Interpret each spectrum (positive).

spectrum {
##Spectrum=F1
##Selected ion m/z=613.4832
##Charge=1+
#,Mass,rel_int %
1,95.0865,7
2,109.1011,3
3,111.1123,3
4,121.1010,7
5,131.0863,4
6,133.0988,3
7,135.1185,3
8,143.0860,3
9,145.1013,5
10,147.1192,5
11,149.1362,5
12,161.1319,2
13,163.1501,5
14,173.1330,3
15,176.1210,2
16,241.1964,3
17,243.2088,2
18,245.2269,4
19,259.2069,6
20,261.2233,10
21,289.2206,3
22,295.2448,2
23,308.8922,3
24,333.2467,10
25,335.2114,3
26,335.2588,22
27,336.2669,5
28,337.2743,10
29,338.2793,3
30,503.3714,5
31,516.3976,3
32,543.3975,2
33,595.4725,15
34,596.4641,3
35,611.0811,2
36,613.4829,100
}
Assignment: Ion C39H65O5+, likely [M+H]+ of C39H64O5; structure open. Likely class: Glycerolipids. (p = 0.92). Elutes at 12.1 min.
Annotated peaks: 95.0865 C7H11+; 109.1011 C8H13+; 121.1010 C9H13+; 131.0863 C10H11+; 143.0860 C11H11+; 145.1013 C11H13+; 161.1319 C12H17+; 173.1330 C13H17+; 241.1964 C18H25+; 243.2088 C18H27+; 245.2269 C18H29+; 259.2069 C18H27O+; 261.2233 C18H29O+; 335.2588 C21H35O3+; 337.2743 C21H37O3+; 503.3714 C31H51O5+ loss of C8H14; 595.4725 C39H63O4+ loss of H2O; 613.4829 C39H65O5+ precursor

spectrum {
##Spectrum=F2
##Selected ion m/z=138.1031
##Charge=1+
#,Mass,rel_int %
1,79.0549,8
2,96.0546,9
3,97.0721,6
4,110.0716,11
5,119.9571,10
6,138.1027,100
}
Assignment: Ion C7H12N3+, likely [M+H]+ of C7H11N3; structure open. (p = 0.95). Elutes at 13.5 min.
Annotated peaks: 79.0549 C6H7+ loss of CH5N3; 96.0546 C4H6N3+ loss of C3H6; 110.0716 C5H8N3+ loss of C2H4; 138.1027 C7H12N3+ precursor
Possible structures for C7H11N3 [M+H]+ (probability): Isaxonine, CC(C)Nc1ncccn1 38%; 5-methyl-4,5,6,7-tetrahydro-2H-benzotriazole, CC1CCc2n[nH]nc2C1 4%; 3-(cyclopropylmethyl)-1-methyl-1,2,4-triazole, Cn1cnc(CC2CC2)n1 4%; other 54%

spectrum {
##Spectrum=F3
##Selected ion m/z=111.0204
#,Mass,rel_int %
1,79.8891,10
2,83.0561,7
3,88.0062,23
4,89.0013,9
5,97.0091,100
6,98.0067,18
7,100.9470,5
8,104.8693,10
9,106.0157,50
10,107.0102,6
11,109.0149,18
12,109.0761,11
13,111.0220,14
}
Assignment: No confident match or formula. Elutes at 13.5 min.

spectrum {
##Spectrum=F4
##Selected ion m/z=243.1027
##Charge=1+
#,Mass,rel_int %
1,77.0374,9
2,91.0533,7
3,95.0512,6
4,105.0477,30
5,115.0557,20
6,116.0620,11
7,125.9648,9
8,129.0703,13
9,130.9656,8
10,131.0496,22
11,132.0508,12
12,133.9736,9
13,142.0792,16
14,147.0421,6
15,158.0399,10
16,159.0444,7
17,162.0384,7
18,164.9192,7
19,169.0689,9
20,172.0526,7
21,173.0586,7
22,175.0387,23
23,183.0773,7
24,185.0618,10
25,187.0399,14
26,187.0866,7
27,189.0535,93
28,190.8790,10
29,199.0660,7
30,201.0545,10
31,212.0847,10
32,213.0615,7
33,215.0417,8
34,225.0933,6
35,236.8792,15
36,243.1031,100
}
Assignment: Ion formula C15H15O3+; adduct and structure open. Likely class: Coumarins and derivatives. (p = 0.97). Elutes at 15.0 min.
Annotated peaks: 77.0374 C6H5+ loss of C9H10O3; 91.0533 C7H7+ loss of C8H8O3; 129.0703 C10H9+ loss of C5H6O3; 131.0496 C9H7O+ loss of C6H8O2; 159.0444 C10H7O2+ loss of C5H8O; 173.0586 C11H9O2+ loss of C4H6O; 175.0387 C10H7O3+ loss of C5H8; 187.0399 C11H7O3+ loss of C4H8; 189.0535 C11H9O3+ loss of C4H6; 201.0545 C12H9O3+ loss of C3H6; 243.1031 C15H15O3+ precursor
Possible structures (probability): Auraptenol, C=C(C)C(O)Cc1c(OC)ccc2ccc(=O)oc12 as [M+H-H2O]+ 13%; C=C(C)C1Cc2c(ccc3oc(=O)cc(C)c23)O1 as [M+H]+ 12%; Meranzin, COc1ccc2ccc(=O)oc2c1CC(O)C(C)(C)O as [M+H-2H2O]+ 5%; other 70%

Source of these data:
Organism or sample type: Citrus sinensis
MS platform: maXis 4G
Preparation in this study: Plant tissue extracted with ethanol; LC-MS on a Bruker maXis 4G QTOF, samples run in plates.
Run details: strain: Parson Brown; material: Budwood; hlb disease rating: 1.5; health: Survivor; genotype: rootstock: Sour Orange
Study: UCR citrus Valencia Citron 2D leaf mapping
